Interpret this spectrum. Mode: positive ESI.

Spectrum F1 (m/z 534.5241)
264.2715 | 1000 / 173.0804 | 543 / 517.2197 | 402 /
264.2572 | 288 / 250.2603 | 280 / 278.2720 | 98 /
69.0698 | 49 = C5H9+
Fragments are those of a ceramide. Mass fits Cer 18:1;O2/17:0, C35H69NO3, as [M+H-H2O]+. Observed at 11.5 min.

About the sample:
Source given for the study: unidentified soil organisms
Mass spectrometer: TripleTOF 5600
Method: positive mode, TripleTOF 5600
Material: soil
Project: Nitrogen deposition soil samples
Tags: untargeted soil metabolomics
Repository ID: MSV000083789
